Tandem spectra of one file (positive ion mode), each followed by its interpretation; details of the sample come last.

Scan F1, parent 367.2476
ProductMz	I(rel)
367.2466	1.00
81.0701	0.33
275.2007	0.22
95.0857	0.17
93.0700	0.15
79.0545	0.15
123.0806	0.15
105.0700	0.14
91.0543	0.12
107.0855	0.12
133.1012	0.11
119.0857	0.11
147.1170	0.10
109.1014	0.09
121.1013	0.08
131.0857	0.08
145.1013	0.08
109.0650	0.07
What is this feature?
Ion formula C21H35O5+; adduct and structure open. Retention 10.8 min.
Peaks:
79.0545 = C6H7+
81.0701 = C6H9+
91.0543 = C7H7+
93.0700 = C7H9+
95.0857 = C7H11+
105.0700 = C8H9+
107.0855 = C8H11+
109.0650 = C7H9O+
109.1014 = C8H13+
119.0857 = C9H11+
123.0806 = C8H11O+
131.0857 = C10H11+
133.1012 = C10H13+
145.1013 = C11H13+
147.1170 = C11H15+
275.2007 = C18H27O2+
367.2466 = C21H35O5+ precursor

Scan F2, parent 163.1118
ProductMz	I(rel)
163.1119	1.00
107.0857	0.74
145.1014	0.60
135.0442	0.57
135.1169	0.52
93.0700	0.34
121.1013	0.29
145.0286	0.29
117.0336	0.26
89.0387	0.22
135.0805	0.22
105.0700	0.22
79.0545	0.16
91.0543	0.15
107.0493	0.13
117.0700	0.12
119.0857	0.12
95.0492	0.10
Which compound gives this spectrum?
Ion formula C11H15O+; adduct and structure open. Retention 10.4 min.
Peaks:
79.0545 = C6H7+
89.0387 = C7H5+
91.0543 = C7H7+
93.0700 = C7H9+
95.0492 = C6H7O+
105.0700 = C8H9+
107.0493 = C7H7O+
107.0857 = C8H11+
117.0700 = C9H9+
119.0857 = C9H11+
135.0805 = C9H11O+
135.1169 = C10H15+
145.1014 = C11H13+
163.1119 = C11H15O+ precursor

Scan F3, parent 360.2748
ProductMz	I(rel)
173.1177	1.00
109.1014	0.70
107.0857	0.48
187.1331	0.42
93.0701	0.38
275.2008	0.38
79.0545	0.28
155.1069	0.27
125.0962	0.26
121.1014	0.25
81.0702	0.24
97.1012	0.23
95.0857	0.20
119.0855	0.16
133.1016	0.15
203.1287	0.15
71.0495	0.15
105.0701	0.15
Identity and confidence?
Likely formula C19H34O5 ([M+NH4]+, ion C19H38NO5+). Retention 10.4 min.
Peaks:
71.0495 = C4H7O+
79.0545 = C6H7+
81.0702 = C6H9+
93.0701 = C7H9+
95.0857 = C7H11+
97.1012 = C7H13+
105.0701 = C8H9+
107.0857 = C8H11+
109.1014 = C8H13+
119.0855 = C9H11+
125.0962 = C8H13O+
133.1016 = C10H13+
155.1069 = C9H15O2+
173.1177 = C9H17O3+
187.1331 = C10H19O3+
203.1287 = C10H19O4+
275.2008 = C18H27O2+

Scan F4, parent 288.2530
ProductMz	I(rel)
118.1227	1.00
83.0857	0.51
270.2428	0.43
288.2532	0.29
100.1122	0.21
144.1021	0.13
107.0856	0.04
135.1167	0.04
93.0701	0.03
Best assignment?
Likely formula C16H33NO3 ([M+H]+, ion C16H34NO3+). Class: Fatty Acyls. Retention 10.8 min.
Peaks:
83.0857 = C6H11+
100.1122 = C6H14N+
107.0856 = C8H11+
118.1227 = C6H16NO+
144.1021 = C7H14NO2+
270.2428 = C16H32NO2+
288.2532 = C16H34NO3+ precursor

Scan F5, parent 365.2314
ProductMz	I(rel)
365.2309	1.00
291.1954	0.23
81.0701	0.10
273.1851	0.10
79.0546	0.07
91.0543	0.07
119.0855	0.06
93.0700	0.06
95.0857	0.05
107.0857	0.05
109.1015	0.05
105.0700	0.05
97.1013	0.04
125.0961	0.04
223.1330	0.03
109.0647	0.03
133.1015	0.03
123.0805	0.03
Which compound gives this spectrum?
Ion formula C21H33O5+; adduct and structure open. Retention 10.8 min.
Peaks:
79.0546 = C6H7+
81.0701 = C6H9+
91.0543 = C7H7+
93.0700 = C7H9+
95.0857 = C7H11+
97.1013 = C7H13+
105.0700 = C8H9+
107.0857 = C8H11+
109.0647 = C7H9O+
109.1015 = C8H13+
119.0855 = C9H11+
123.0805 = C8H11O+
125.0961 = C8H13O+
133.1015 = C10H13+
223.1330 = C13H19O3+
273.1851 = C18H25O2+
291.1954 = C18H27O3+
365.2309 = C21H33O5+ precursor

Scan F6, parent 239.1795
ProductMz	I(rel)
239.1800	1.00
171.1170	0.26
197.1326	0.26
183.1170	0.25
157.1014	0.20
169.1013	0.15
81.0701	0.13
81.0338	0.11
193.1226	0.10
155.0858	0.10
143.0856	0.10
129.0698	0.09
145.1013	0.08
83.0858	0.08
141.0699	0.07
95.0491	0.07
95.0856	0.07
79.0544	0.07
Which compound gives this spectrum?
Ion formula C18H23+; adduct and structure open. Retention 10.8 min.
Peaks:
79.0544 = C6H7+
81.0701 = C6H9+
83.0858 = C6H11+
95.0856 = C7H11+
129.0698 = C10H9+
141.0699 = C11H9+
143.0856 = C11H11+
145.1013 = C11H13+
155.0858 = C12H11+
157.1014 = C12H13+
169.1013 = C13H13+
171.1170 = C13H15+
183.1170 = C14H15+
197.1326 = C15H17+
239.1800 = C18H23+ precursor

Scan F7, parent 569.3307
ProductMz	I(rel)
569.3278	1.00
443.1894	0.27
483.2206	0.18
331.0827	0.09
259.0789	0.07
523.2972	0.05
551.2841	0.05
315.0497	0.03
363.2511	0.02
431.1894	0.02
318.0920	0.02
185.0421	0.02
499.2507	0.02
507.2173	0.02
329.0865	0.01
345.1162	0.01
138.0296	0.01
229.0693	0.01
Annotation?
Unassigned. Retention 10.5 min.

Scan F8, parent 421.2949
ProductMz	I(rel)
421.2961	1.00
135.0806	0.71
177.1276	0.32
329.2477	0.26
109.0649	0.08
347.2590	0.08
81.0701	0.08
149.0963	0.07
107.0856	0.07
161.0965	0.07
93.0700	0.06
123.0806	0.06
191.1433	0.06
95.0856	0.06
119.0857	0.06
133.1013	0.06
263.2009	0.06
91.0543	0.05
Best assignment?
Ion formula C25H41O5+; adduct and structure open. Retention 10.8 min.
Peaks:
81.0701 = C6H9+
91.0543 = C7H7+
93.0700 = C7H9+
95.0856 = C7H11+
107.0856 = C8H11+
109.0649 = C7H9O+
119.0857 = C9H11+
123.0806 = C8H11O+
133.1013 = C10H13+
135.0806 = C9H11O+
149.0963 = C10H13O+
161.0965 = C11H13O+
177.1276 = C12H17O+
191.1433 = C13H19O+
263.2009 = C17H27O2+
329.2477 = C22H33O2+
347.2590 = C22H35O3+
421.2961 = C25H41O5+ precursor

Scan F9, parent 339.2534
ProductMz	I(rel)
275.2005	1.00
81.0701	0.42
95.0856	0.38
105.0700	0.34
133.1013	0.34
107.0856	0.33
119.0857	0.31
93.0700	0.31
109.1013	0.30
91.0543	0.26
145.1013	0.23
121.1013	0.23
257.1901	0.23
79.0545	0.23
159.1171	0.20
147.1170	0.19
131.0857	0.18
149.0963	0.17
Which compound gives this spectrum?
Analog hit: FA 18:2;O3 | [M+H-H2O]+ | delta +28.0313 | +C2H4. That gives C20H35O4+. Probably C2H4 more (chain two carbons longer, or two methyls); the site is not known. The scaffold is a hypothesis. Retention 10.8 min.
Peaks:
79.0545 = C6H7+
81.0701 = C6H9+
91.0543 = C7H7+
93.0700 = C7H9+
95.0856 = C7H11+
105.0700 = C8H9+
107.0856 = C8H11+
109.1013 = C8H13+
119.0857 = C9H11+
131.0857 = C10H11+
133.1013 = C10H13+
145.1013 = C11H13+
147.1170 = C11H15+
149.0963 = C10H13O+
159.1171 = C12H15+
257.1901 = C18H25O+
275.2005 = C18H27O2+

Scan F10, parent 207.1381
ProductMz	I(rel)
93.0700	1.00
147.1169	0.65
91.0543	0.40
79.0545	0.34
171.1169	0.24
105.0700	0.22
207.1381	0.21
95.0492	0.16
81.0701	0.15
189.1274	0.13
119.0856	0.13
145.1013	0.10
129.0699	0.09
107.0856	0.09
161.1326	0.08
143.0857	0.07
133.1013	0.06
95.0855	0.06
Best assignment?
Ion formula C13H19O2+; adduct and structure open. Retention 10.6 min.
Peaks:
79.0545 = C6H7+
81.0701 = C6H9+
91.0543 = C7H7+
93.0700 = C7H9+
95.0492 = C6H7O+
95.0855 = C7H11+
105.0700 = C8H9+
107.0856 = C8H11+
119.0856 = C9H11+
129.0699 = C10H9+
133.1013 = C10H13+
143.0857 = C11H11+
145.1013 = C11H13+
147.1169 = C11H15+
161.1326 = C12H17+
171.1169 = C13H15+
189.1274 = C13H17O+
207.1381 = C13H19O2+ precursor

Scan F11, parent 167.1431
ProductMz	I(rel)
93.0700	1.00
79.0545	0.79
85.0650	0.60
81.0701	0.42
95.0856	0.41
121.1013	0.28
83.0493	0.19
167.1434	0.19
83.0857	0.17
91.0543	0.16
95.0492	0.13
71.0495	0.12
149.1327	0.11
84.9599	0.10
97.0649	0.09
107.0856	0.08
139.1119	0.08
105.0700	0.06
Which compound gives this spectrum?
Ion formula C11H19O+; adduct and structure open. Retention 10.7 min.
Peaks:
71.0495 = C4H7O+
79.0545 = C6H7+
81.0701 = C6H9+
83.0493 = C5H7O+
83.0857 = C6H11+
85.0650 = C5H9O+
91.0543 = C7H7+
93.0700 = C7H9+
95.0492 = C6H7O+
95.0856 = C7H11+
97.0649 = C6H9O+
105.0700 = C8H9+
107.0856 = C8H11+
139.1119 = C9H15O+
149.1327 = C11H17+
167.1434 = C11H19O+ precursor

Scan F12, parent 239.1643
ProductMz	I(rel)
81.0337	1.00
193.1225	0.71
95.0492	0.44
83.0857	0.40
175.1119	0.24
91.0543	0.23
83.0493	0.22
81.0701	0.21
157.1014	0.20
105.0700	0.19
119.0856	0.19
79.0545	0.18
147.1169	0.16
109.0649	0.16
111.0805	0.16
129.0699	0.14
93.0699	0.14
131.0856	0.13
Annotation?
Likely formula C14H22O3 ([M+H]+, ion C14H23O3+). Retention 10.6 min.
Peaks:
79.0545 = C6H7+
81.0337 = C5H5O+
81.0701 = C6H9+
83.0493 = C5H7O+
83.0857 = C6H11+
91.0543 = C7H7+
93.0699 = C7H9+
95.0492 = C6H7O+
105.0700 = C8H9+
109.0649 = C7H9O+
111.0805 = C7H11O+
119.0856 = C9H11+
129.0699 = C10H9+
131.0856 = C10H11+
147.1169 = C11H15+
157.1014 = C12H13+
175.1119 = C12H15O+
193.1225 = C12H17O2+
Ranked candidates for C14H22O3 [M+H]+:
CCOC(=O)CCCCCCCc1ccco1 (in silico): 13%
ethyl 7-(2-oxocyclopent-3-en-1-yl)heptanoate, CCOC(=O)CCCCCCC1CC=CC1=O: 3%
something else: 84%

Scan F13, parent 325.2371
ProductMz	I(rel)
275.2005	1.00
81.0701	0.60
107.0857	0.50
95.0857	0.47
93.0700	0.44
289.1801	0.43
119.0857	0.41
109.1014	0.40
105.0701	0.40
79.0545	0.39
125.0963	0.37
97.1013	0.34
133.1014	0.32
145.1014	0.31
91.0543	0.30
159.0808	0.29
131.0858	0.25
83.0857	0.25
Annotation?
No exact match. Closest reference: FA 18:2;O3 ([M+H-H2O]+ 311.2217), shifted by +14.0157 (+CH2). That gives C19H33O4+. The formula is firmer than the structure. Retention 10.4 min.
Peaks:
79.0545 = C6H7+
81.0701 = C6H9+
83.0857 = C6H11+
91.0543 = C7H7+
93.0700 = C7H9+
95.0857 = C7H11+
97.1013 = C7H13+
105.0701 = C8H9+
107.0857 = C8H11+
109.1014 = C8H13+
119.0857 = C9H11+
125.0963 = C8H13O+
131.0858 = C10H11+
133.1014 = C10H13+
145.1014 = C11H13+
275.2005 = C18H27O2+

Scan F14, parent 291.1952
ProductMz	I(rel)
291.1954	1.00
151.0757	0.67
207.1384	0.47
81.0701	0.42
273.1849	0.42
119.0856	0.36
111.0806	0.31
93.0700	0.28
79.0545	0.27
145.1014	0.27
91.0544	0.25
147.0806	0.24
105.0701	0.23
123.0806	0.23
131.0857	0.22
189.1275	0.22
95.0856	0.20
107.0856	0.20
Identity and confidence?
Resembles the [M+H-H2O]+ spectrum of FA 18:4+1O (CCC=CCC1C(=O)C=CC1CCCCCCCC(=O)O, m/z 275.2006); the precursor differs by +O. That gives C18H27O3+. The formula is firmer than the structure. Retention 10.5 min.
Peaks:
79.0545 = C6H7+
81.0701 = C6H9+
91.0544 = C7H7+
93.0700 = C7H9+
95.0856 = C7H11+
105.0701 = C8H9+
107.0856 = C8H11+
111.0806 = C7H11O+
119.0856 = C9H11+
123.0806 = C8H11O+
131.0857 = C10H11+
145.1014 = C11H13+
147.0806 = C10H11O+
151.0757 = C9H11O2+
189.1275 = C13H17O+
207.1384 = C13H19O2+
273.1849 = C18H25O2+
291.1954 = C18H27O3+ precursor

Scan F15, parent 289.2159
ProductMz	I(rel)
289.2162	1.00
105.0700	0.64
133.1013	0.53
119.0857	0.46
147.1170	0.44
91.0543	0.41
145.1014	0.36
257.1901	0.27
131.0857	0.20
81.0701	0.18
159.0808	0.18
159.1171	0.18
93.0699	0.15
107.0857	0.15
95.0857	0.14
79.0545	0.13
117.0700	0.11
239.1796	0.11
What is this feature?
Ion formula C19H29O2+; adduct and structure open. Retention 10.4 min.
Peaks:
79.0545 = C6H7+
81.0701 = C6H9+
91.0543 = C7H7+
93.0699 = C7H9+
95.0857 = C7H11+
105.0700 = C8H9+
107.0857 = C8H11+
117.0700 = C9H9+
119.0857 = C9H11+
131.0857 = C10H11+
133.1013 = C10H13+
145.1014 = C11H13+
147.1170 = C11H15+
159.0808 = C11H11O+
159.1171 = C12H15+
239.1796 = C18H23+
257.1901 = C18H25O+
289.2162 = C19H29O2+ precursor

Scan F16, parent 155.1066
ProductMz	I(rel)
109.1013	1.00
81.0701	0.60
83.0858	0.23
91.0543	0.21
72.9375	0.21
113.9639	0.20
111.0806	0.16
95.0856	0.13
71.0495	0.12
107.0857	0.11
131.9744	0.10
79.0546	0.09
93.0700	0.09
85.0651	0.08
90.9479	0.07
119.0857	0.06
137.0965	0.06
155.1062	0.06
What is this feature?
Ion formula C9H15O2+; adduct and structure open. Retention 10.8 min.
Peaks:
71.0495 = C4H7O+
79.0546 = C6H7+
81.0701 = C6H9+
83.0858 = C6H11+
85.0651 = C5H9O+
91.0543 = C7H7+
93.0700 = C7H9+
95.0856 = C7H11+
107.0857 = C8H11+
109.1013 = C8H13+
111.0806 = C7H11O+
119.0857 = C9H11+
137.0965 = C9H13O+
155.1062 = C9H15O2+ precursor

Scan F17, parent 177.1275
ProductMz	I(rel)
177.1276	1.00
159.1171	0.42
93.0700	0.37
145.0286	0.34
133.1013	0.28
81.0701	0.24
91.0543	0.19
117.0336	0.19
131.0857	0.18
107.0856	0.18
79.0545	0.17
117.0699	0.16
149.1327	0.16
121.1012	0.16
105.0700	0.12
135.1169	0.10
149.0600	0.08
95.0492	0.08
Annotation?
Ion formula C12H17O+; adduct and structure open. Retention 10.7 min.
Peaks:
79.0545 = C6H7+
81.0701 = C6H9+
91.0543 = C7H7+
93.0700 = C7H9+
95.0492 = C6H7O+
105.0700 = C8H9+
107.0856 = C8H11+
117.0699 = C9H9+
131.0857 = C10H11+
133.1013 = C10H13+
135.1169 = C10H15+
149.1327 = C11H17+
159.1171 = C12H15+
177.1276 = C12H17O+ precursor

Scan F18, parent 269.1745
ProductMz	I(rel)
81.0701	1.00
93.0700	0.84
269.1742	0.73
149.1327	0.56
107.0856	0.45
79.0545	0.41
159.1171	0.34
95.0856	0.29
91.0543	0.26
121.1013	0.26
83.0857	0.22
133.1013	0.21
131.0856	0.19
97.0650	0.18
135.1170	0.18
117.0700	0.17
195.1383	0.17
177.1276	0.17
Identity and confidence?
Ion formula C15H25O4+; adduct and structure open. Retention 10.5 min.
Peaks:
79.0545 = C6H7+
81.0701 = C6H9+
83.0857 = C6H11+
91.0543 = C7H7+
93.0700 = C7H9+
95.0856 = C7H11+
97.0650 = C6H9O+
107.0856 = C8H11+
117.0700 = C9H9+
131.0856 = C10H11+
133.1013 = C10H13+
135.1170 = C10H15+
149.1327 = C11H17+
159.1171 = C12H15+
177.1276 = C12H17O+
195.1383 = C12H19O2+
269.1742 = C15H25O4+ precursor

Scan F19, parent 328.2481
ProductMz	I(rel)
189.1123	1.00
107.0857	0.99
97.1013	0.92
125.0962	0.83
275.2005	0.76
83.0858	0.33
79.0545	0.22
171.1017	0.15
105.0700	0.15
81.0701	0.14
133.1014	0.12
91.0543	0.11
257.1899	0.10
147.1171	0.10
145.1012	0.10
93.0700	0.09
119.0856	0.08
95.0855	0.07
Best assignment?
Ion formula C18H34NO4+; adduct and structure open. Retention 10.7 min.
Peaks:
79.0545 = C6H7+
81.0701 = C6H9+
83.0858 = C6H11+
91.0543 = C7H7+
93.0700 = C7H9+
95.0855 = C7H11+
97.1013 = C7H13+
105.0700 = C8H9+
107.0857 = C8H11+
119.0856 = C9H11+
125.0962 = C8H13O+
133.1014 = C10H13+
145.1012 = C11H13+
147.1171 = C11H15+
171.1017 = C9H15O3+
189.1123 = C9H17O4+
257.1899 = C18H25O+
275.2005 = C18H27O2+

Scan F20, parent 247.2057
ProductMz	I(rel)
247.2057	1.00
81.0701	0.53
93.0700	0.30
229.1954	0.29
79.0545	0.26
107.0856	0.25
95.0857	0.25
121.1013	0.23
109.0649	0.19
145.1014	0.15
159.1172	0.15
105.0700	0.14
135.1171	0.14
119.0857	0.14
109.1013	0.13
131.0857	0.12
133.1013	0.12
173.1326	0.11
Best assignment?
Ion formula C17H27O+; adduct and structure open. Retention 10.8 min.
Peaks:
79.0545 = C6H7+
81.0701 = C6H9+
93.0700 = C7H9+
95.0857 = C7H11+
105.0700 = C8H9+
107.0856 = C8H11+
109.0649 = C7H9O+
109.1013 = C8H13+
119.0857 = C9H11+
131.0857 = C10H11+
133.1013 = C10H13+
135.1171 = C10H15+
145.1014 = C11H13+
159.1172 = C12H15+
173.1326 = C13H17+
229.1954 = C17H25+
247.2057 = C17H27O+ precursor

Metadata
Organism listed for the study: Solanum lycopersicum
MS platform: Q Exactive
Study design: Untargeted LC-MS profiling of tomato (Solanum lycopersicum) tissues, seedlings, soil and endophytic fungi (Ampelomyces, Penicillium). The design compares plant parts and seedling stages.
This injection: extract: methanol-water (1:1); method: Scherzo column, positive ESI, Q Exactive
Dataset: Tomato Endophyte Positive Mode
Tags: Tomato, Endophyte
